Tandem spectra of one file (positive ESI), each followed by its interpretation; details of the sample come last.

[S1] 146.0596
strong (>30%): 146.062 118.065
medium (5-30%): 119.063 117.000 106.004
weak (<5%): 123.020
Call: Ion formula C9H8NO+; adduct and structure open. RT 83 s.
Peak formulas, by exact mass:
  118.065: C8H8N+ loss of CO
  146.062: C9H8NO+ precursor

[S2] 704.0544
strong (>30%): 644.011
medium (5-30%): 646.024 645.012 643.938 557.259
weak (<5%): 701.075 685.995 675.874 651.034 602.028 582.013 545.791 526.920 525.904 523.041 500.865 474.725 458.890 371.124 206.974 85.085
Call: Formula only (level 4): C18H20F3N3O23, [M+H]+. RT 96 s.
Peak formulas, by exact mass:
  646.024: C15H18F2N3O23+ loss of C3H3F

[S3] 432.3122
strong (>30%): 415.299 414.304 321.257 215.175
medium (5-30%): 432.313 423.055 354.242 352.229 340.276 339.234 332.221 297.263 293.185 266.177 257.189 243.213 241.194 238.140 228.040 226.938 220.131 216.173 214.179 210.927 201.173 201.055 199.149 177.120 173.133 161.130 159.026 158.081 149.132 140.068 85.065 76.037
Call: Glycoursodeoxycholic acid, CC(CCC(=O)NCC(=O)O)C1CCC2C3C(O)CC4CC(O)CCC4(C)C3CCC12C or a close isomer (C26H43NO5, [M+H-H2O]+). Likely class: Steroids and steroid derivatives. RT 223 s.
Candidates, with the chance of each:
  glycodeoxycholic acid, CC(CCC(=O)NCC(=O)O)C1CCC2C3CCC4CC(O)CCC4(C)C3CC(O)C12C as [M+H-H2O]+ 0.30
  Glycoursodeoxycholic acid, CC(CCC(=O)NCC(=O)O)C1CCC2C3C(O)CC4CC(O)CCC4(C)C3CCC12C as [M+H-H2O]+ 0.12
  CC(CCC(=O)NCC(=O)O)C1CCC2C3CC=C4CC(O)CCC4(C)C3CCC12C as [M+H]+ 0.04
  none of these 0.54
Peak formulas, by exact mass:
  85.065: C5H9O+
  149.132: C11H17+
  158.081: C7H12NO3+
  173.133: C13H17+
  199.149: C15H19+
  201.055: C12H9O3+
  214.179: C12H24NO2+
  216.173: C15H22N+
  220.131: C13H18NO2+
  241.194: C18H25+ loss of C8H17NO4
  243.213: C18H27+ loss of C8H15NO4
  257.189: C18H25O+ loss of C8H17NO3
  266.177: C15H24NO3+ loss of C11H18O
  321.257: C24H33+ loss of C2H9NO4
  332.221: C20H30NO3+ loss of C6H12O
  339.234: C23H31O2+ loss of C3H11NO2
  352.229: C23H30NO2+ loss of C3H12O2
  354.242: C23H32NO2+ loss of C3H10O2
  414.304: C26H40NO3+ loss of H2O
  432.313: C26H42NO4+ precursor

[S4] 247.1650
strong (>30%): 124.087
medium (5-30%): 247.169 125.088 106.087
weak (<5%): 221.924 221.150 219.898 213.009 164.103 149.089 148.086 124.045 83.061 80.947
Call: Ion formula C12H19N6+; adduct and structure open. RT 350 s.
Peak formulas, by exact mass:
  124.087: C6H10N3+ loss of C6H9N3
  221.150: C10H17N6+ loss of C2H2
  247.169: C12H19N6+ precursor

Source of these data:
Sample origin: Homo sapiens
Mass spectrometer: maXis
Preparation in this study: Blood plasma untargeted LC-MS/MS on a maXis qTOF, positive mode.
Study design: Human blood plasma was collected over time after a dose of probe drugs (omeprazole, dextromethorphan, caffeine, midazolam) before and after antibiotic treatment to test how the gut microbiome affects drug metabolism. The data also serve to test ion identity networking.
Sample: time: 005 min after dosing; clinical group: before antibiotics; treatment: probe drugs (omeprazole, dextromethorphan, caffeine, midazolam); method: LC-MS/MS positive mode maXis; material: blood plasma
Dataset: INN - Drug Metabolism Blood
Keywords: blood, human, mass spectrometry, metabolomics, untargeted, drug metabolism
